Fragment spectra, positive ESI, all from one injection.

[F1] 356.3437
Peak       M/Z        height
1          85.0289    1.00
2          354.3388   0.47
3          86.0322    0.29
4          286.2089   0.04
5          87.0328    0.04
Not annotated. tR 2.7 min.

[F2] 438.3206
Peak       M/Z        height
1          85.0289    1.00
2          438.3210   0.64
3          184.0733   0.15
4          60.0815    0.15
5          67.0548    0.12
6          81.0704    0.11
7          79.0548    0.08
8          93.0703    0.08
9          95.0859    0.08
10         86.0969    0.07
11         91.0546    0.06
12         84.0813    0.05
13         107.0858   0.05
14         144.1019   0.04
CAR 18:3;O, C25H43NO5, [M+H]+; acylcarnitine by its class-specific fragments. tR 2.7 min.
Peaks:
m/z 438.3210 precursor
m/z 184.0733 C9H12O4+•
m/z 144.1019 C7H14NO2+
m/z 107.0858 C8H11+
m/z 95.0859 C7H11+
m/z 93.0703 C7H9+
m/z 91.0546 C7H7+
m/z 86.0969 C5H12N+
m/z 85.0289 C4H5O2+
m/z 84.0813 C5H10N+
m/z 81.0704 C6H9+
m/z 79.0548 C6H7+
m/z 67.0548 C5H7+
m/z 60.0815 C3H10N+

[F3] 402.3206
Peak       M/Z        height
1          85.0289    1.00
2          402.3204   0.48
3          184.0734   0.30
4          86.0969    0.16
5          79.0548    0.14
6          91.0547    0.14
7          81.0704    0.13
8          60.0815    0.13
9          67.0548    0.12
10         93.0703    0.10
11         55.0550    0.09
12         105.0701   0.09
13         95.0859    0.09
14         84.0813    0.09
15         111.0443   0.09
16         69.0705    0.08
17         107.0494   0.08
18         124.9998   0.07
[M+H]+ of CAR 15:0;O, C22H43NO5 (rule-based lipid annotation). tR 2.7 min.
Peaks:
m/z 402.3204 precursor
m/z 184.0734 C9H12O4+•
m/z 111.0443 C6H7O2+
m/z 107.0494 C7H7O+
m/z 105.0701 C8H9+
m/z 95.0859 C7H11+
m/z 93.0703 C7H9+
m/z 91.0547 C7H7+
m/z 86.0969 C5H12N+
m/z 85.0289 C4H5O2+
m/z 84.0813 C5H10N+
m/z 81.0704 C6H9+
m/z 79.0548 C6H7+
m/z 69.0705 C5H9+
m/z 67.0548 C5H7+
m/z 60.0815 C3H10N+
m/z 55.0550 C4H7+

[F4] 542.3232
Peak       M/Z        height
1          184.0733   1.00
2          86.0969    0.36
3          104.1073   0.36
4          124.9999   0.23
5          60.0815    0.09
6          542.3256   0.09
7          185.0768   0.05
Composition C26H50NNaO7P+; not identified further. Another ion of the same compound would help confirm this. Estimated probability 0.90. tR 2.8 min.
Peaks:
m/z 542.3256 precursor
m/z 104.1073 C5H14NO+
m/z 86.0969 C5H12N+
m/z 60.0815 C3H10N+

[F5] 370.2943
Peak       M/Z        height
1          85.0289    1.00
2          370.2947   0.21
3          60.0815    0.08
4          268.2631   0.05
CAR 14:1, C21H39NO4, [M+H]+; acylcarnitine by its class-specific fragments. tR 2.8 min.
Peaks:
m/z 370.2947 precursor
m/z 85.0289 C4H5O2+
m/z 60.0815 C3H10N+

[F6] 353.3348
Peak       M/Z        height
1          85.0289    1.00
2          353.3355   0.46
Unassigned. tR 2.8 min.

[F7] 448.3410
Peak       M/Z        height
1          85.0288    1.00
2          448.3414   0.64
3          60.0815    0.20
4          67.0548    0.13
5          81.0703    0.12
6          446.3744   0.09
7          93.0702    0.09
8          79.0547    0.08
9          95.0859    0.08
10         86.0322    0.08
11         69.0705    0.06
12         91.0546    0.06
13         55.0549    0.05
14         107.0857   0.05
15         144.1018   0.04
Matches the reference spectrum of CAR 20:4: C27H45NO4, ion [M+H]+. Double-bond position and branching are not determined. tR 2.9 min.
Peaks:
m/z 448.3414 precursor
m/z 144.1018 C7H14NO2+
m/z 107.0857 C8H11+
m/z 95.0859 C7H11+
m/z 93.0702 C7H9+
m/z 91.0546 C7H7+
m/z 85.0288 C4H5O2+
m/z 81.0703 C6H9+
m/z 79.0547 C6H7+
m/z 69.0705 C5H9+
m/z 67.0548 C5H7+
m/z 60.0815 C3H10N+
m/z 55.0549 C4H7+

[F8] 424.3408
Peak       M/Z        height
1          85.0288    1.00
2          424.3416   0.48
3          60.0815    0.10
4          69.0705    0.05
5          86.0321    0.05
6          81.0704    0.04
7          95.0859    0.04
Composition C25H46NO4+; not identified further. Class: Fatty Acyls. Estimated probability 1.00. tR 2.9 min.
Peaks:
m/z 424.3416 precursor
m/z 95.0859 C7H11+
m/z 85.0288 C4H5O2+
m/z 81.0704 C6H9+
m/z 69.0705 C5H9+
m/z 60.0815 C3H10N+

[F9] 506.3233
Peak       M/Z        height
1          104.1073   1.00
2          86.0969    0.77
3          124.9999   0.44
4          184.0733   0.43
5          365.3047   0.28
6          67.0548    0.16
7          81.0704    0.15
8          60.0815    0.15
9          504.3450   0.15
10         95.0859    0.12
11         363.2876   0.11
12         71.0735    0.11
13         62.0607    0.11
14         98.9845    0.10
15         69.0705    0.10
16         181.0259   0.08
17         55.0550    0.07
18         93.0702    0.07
Precursor ion composition C25H49NO7P+; no structure assigned. tR 2.9 min.
Peaks:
m/z 365.3047 C23H41O3+
m/z 184.0733 C5H15NO4P+
m/z 181.0259 C5H10O5P+
m/z 124.9999 C2H6O4P+
m/z 104.1073 C5H14NO+
m/z 98.9845 H4O4P+
m/z 95.0859 C7H11+
m/z 93.0702 C7H9+
m/z 86.0969 C5H12N+
m/z 81.0704 C6H9+
m/z 69.0705 C5H9+
m/z 67.0548 C5H7+
m/z 62.0607 C2H8NO+
m/z 60.0815 C3H10N+
m/z 55.0550 C4H7+

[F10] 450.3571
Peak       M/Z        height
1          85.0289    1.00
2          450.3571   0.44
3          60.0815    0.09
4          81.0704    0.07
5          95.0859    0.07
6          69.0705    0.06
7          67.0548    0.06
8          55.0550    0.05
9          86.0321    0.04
CAR 20:3, C27H47NO4, [M+H]+; acylcarnitine by its class-specific fragments. tR 2.9 min.
Peaks:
m/z 450.3571 precursor
m/z 95.0859 C7H11+
m/z 85.0289 C4H5O2+
m/z 81.0704 C6H9+
m/z 69.0705 C5H9+
m/z 67.0548 C5H7+
m/z 60.0815 C3H10N+
m/z 55.0550 C4H7+

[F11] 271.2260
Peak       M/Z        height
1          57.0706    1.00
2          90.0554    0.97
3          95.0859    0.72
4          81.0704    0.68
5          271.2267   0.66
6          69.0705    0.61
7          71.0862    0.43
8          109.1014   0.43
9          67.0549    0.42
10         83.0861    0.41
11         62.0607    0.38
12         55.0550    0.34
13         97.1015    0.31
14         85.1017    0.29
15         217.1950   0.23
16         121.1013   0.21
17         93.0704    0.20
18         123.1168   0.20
Composition C16H31O3+; not identified further. Estimated probability 0.95. tR 2.9 min.
Peaks:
m/z 271.2267 precursor
m/z 217.1950 C16H25+ (3 H2O lost)
m/z 123.1168 C9H15+
m/z 121.1013 C9H13+
m/z 109.1014 C8H13+
m/z 97.1015 C7H13+
m/z 95.0859 C7H11+
m/z 93.0704 C7H9+
m/z 85.1017 C6H13+
m/z 83.0861 C6H11+
m/z 81.0704 C6H9+
m/z 71.0862 C5H11+
m/z 69.0705 C5H9+
m/z 67.0549 C5H7+
m/z 57.0706 C4H9+
m/z 55.0550 C4H7+

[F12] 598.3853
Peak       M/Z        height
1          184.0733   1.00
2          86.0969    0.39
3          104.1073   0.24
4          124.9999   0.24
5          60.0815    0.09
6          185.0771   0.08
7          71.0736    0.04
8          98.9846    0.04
[M+H]+ of LPC 24:5, C32H56NO7P (rule-based lipid annotation). tR 2.9 min.
Peaks:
m/z 184.0733 C5H15NO4P+
m/z 124.9999 C2H6O4P+
m/z 104.1073 C5H14NO+
m/z 98.9846 H4O4P+
m/z 86.0969 C5H12N+
m/z 60.0815 C3H10N+

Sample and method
Sample origin: Mus musculus
MS platform: Q Exactive
Preparation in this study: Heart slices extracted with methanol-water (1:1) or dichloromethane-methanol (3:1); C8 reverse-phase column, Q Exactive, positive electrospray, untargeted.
Extract: methanol-water (1:1)
Method: C8 column, positive mode, Q Exactive
Material: heart slices
Latitude and longitude as deposited: 35.19 N, 97.44 W
Study: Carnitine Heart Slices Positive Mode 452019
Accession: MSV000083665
